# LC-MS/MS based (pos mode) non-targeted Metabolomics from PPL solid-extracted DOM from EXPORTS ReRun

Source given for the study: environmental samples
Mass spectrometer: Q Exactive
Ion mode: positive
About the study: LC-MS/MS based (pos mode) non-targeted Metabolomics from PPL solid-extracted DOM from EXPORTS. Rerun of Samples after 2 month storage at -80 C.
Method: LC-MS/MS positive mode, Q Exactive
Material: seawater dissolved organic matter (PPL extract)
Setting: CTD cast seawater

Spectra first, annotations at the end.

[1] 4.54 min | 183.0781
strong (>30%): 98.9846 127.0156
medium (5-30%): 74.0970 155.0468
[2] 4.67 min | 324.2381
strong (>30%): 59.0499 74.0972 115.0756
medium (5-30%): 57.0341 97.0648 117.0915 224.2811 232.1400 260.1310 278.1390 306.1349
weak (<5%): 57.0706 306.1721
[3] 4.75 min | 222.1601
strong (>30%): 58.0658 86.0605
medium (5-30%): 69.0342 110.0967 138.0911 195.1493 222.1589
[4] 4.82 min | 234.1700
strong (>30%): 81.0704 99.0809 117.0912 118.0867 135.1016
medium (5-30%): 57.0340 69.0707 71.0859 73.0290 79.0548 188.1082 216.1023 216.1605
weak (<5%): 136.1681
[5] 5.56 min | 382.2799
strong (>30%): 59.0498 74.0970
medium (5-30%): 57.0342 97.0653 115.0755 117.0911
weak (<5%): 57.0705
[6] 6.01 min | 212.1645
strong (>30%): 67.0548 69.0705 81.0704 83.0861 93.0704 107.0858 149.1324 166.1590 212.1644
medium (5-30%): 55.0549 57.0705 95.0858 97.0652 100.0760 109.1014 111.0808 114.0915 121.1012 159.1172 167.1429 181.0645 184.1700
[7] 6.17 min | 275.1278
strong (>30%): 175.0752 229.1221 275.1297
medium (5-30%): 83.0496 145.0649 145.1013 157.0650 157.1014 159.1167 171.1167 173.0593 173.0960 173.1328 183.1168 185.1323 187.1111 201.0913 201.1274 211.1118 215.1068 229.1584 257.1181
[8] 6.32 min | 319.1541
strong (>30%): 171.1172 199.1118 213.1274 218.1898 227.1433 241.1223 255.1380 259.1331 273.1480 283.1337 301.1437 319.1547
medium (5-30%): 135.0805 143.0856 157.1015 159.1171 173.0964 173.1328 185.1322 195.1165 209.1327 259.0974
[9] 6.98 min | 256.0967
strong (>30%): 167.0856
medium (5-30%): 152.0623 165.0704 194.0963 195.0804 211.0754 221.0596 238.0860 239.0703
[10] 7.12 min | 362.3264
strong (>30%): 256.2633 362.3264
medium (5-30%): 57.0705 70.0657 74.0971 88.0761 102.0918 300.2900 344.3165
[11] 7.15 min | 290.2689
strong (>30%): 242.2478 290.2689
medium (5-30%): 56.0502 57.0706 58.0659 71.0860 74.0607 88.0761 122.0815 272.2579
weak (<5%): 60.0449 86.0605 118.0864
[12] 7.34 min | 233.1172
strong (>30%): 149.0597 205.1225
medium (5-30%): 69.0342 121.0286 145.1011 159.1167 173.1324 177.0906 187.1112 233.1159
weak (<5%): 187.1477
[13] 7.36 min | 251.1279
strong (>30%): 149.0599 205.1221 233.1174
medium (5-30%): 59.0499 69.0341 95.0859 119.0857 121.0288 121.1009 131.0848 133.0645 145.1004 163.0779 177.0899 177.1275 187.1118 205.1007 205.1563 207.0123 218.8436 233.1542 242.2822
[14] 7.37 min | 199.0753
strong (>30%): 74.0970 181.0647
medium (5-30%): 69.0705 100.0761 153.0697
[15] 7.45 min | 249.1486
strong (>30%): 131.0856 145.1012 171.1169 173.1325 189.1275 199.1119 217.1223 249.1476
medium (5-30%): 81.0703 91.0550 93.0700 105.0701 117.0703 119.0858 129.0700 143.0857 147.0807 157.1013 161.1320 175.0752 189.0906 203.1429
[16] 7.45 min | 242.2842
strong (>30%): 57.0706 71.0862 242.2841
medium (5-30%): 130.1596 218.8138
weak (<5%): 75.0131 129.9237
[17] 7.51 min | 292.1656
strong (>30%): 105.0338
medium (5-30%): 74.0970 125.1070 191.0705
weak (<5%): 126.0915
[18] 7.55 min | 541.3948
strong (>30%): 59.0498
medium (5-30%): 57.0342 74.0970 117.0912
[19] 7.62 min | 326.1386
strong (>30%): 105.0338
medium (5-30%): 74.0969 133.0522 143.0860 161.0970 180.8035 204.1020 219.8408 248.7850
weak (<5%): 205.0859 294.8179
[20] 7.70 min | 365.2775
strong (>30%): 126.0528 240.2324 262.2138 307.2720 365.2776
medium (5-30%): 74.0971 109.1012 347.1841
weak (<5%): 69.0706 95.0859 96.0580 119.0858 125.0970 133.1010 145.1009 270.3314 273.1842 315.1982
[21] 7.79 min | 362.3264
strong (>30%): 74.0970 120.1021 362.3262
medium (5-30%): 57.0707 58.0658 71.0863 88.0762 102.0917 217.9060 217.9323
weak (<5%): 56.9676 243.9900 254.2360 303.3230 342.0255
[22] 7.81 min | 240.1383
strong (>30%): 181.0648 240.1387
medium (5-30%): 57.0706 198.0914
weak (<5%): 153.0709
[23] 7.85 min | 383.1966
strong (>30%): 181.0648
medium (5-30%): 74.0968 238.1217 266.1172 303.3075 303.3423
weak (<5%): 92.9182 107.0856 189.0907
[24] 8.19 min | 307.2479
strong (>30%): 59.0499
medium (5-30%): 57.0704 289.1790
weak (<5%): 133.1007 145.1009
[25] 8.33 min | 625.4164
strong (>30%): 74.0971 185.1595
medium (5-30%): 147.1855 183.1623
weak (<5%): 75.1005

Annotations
1 (183.0781): Triethyl phosphate, CCOP(=O)(OCC)OCC; C6H15O4P, [M+H]+. No standard was run. Likely class: Organic phosphoric acids and derivatives.
Candidates for C6H15O4P [M+H]+, with the chance of each: Triethyl phosphate, CCOP(=O)(OCC)OCC (98%); none of these (2%)
2 (324.2381): Fragment formulas: 117.0915 C6H13O2+, 115.0756 C6H11O2+, 97.0648 C6H9O+, 59.0499 C3H7O+. Ion formula C15H34NO6+; adduct and structure open.
3 (222.1601): Ion formula C12H20N3O+; adduct and structure open.
4 (234.1700): Ion formula C11H24NO4+; adduct and structure open.
5 (382.2799): Peaks explained: 117.0911 C6H13O2+, 115.0755 C6H11O2+, 59.0498 C3H7O+. Ion formula C18H40NO7+; adduct and structure open.
6 (212.1645): Fragment formulas: 166.1590 C11H20N+, 83.0861 C6H11+. Ion formula C12H22NO2+; adduct and structure open.
Candidates, with the chance of each: azacyclotridecane-2,13-dione, O=C1CCCCCCCCCCC(=O)N1 as [M+H]+ (16%); 12-amino-12-oxododecanoic acid, NC(=O)CCCCCCCCCCC(=O)O as [M+H-H2O]+ (in silico) (9%); none of these (75%)
7 (275.1278): Ion formula C16H19O4+; adduct and structure open.
8 (319.1541): Ion formula C18H23O5+; adduct and structure open.
9 (256.0967): Ion formula C15H14NO3+; adduct and structure open.
10 (362.3264): C20H44NO4+; most likely C20H43NO4 as [M+H]+. No structure assigned.
Candidates for C20H43NO4 [M+H]+, with the chance of each: CCCCCCCCCCCCN(CCO)CCOCCOCCO (in silico) (15%); CCCCCCCCCCCCN(CCOCCO)CCOCCO (6%); none of these (79%)
11 (290.2689): Fragment formulas: 242.2478 C15H32NO+, 122.0815 C4H12NO3+, 88.0761 C4H10NO+, 74.0607 C3H8NO+, 57.0706 C4H9+, 56.0502 C3H6N+. C16H36NO3+; most likely C16H35NO3 as [M+H]+. No structure assigned. Likely class: Organonitrogen compounds.
Candidates for C16H35NO3 [M+H]+, with the chance of each: N,N-bis(2-hydroxyethyl)dodecan-1-amine oxide, CCCCCCCCCCCC[N+]([O-])(CCO)CCO (49%); none of these (51%)
12 (233.1172): Fragment formulas: 205.1225 C13H17O2+, 149.0597 C9H9O2+, 121.0286 C7H5O2+, 69.0342 C4H5O+. Ion formula C14H17O3+; adduct and structure open.
13 (251.1279): C14H19O4+; most likely C14H18O4 as [M+H]+. No structure assigned. Likely class: Organooxygen compounds.
Candidates for C14H18O4 [M+H]+, with the chance of each: 5-(4-ethoxyphenyl)-3-methyl-5-oxopentanoic acid, CCOc1ccc(C(=O)CC(C)CC(=O)O)cc1 (22%); 6-(4-ethoxyphenyl)-6-oxohexanoic acid, CCOc1ccc(C(=O)CCCCC(=O)O)cc1 (17%); none of these (61%)
14 (199.0753): Fragments: 181.0647 C13H9O+, 153.0697 C12H9+. C13H11O2+; most likely C13H10O2 as [M+H]+. No structure assigned.
Candidates for C13H10O2 [M+H]+, with the chance of each: Xanthydrol, OC1c2ccccc2Oc2ccccc21 (5%); 4-phenylbenzoic-acid, O=C(O)c1ccc(-c2ccccc2)cc1 (4%); 2-phenylbenzoic acid, O=C(O)c1ccccc1-c1ccccc1 (3%); none of these (88%)
15 (249.1486): Main product ions: 217.1223 C14H17O2+, 189.1275 C13H17O+, 173.1325 C13H17+, 171.1169 C13H15+, 145.1012 C11H13+, 131.0856 C10H11+. Level 3: related to the [M+H-2H2O]+ ion of a known compound, COC(=O)C1=CC(O)C23OOC1CC2(C)CCC3C(C)C, with -C (-12.0000 Da). That gives C15H21O3+. The scaffold is a hypothesis.
16 (242.2842): Main product ions: 130.1596 C8H20N+, 71.0862 C5H11+, 57.0706 C4H9+. Ion formula C16H36N+; adduct and structure open. Likely class: Organonitrogen compounds.
17 (292.1656): Assigned ions: 191.0705 C11H11O3+, 125.1070 C7H13N2+, 105.0338 C7H5O+, 74.0970 C4H12N+. Best ion formula, uncertain: C15H22N3O3+.
18 (541.3948): Putatively PPG (9) (C27H56O10, [M+H]+): O(CC(C)OCC(C)O)C(C)COC(C)COC(C)COC(C)COC(C)COC(C)COC(C)CO. Class: Organic oxygen compounds / Organooxygen compounds.
19 (326.1386): Fragment formulas: 105.0338 C7H5O+, 74.0969 C4H12N+. Best ion formula, uncertain: C19H20NO4+.
20 (365.2775): Lauramidopropyl betaine, CCCCCCCCCCCC(=O)NCCC[N+](C)(C)CC(=O)[O-] or a close isomer (C19H38N2O3, [M+Na]+). Likely class: Carboxylic acids and derivatives.
Candidates for C19H38N2O3 [M+Na]+, with the chance of each: Lauramidopropyl betaine, CCCCCCCCCCCC(=O)NCCC[N+](C)(C)CC(=O)[O-] (91%); none of these (9%)
21 (362.3264): C20H44NO4+; most likely C20H44NO4 as [M]+. No structure assigned. Likely class: Organonitrogen compounds.
Candidates for C20H44NO4 [M]+, with the chance of each: CCCCCCCCCCCCOCC(O)C[N+](C)(CCO)CCO (51%); none of these (49%)
22 (240.1383): Fragments: 198.0914 C13H12NO+, 181.0648 C13H9O+, 153.0709 C12H9+, 57.0706 C4H9+. Ion formula C16H18NO+; adduct and structure open.
23 (383.1966): C22H27N2O4+; most likely C22H26N2O4 as [M+H]+. No structure assigned.
24 (307.2479): C16H35O5+; most likely C16H34O5 as [M+H]+. No structure assigned.
Candidates for C16H34O5 [M+H]+, with the chance of each: CCCCOCC(C)OCC(C)OCC(C)OCC(C)O (30%); 3-[3-[3-(3-butoxypropoxy)propoxy]propoxy]propan-1-ol, CCCCOCCCOCCCOCCCOCCCO (24%); 2-[2-[2-(2-butoxypropoxy)propoxy]propoxy]propan-1-ol, CCCCOC(C)COC(C)COC(C)COC(C)CO (5%); none of these (41%)
25 (625.4164): No confident match or formula.
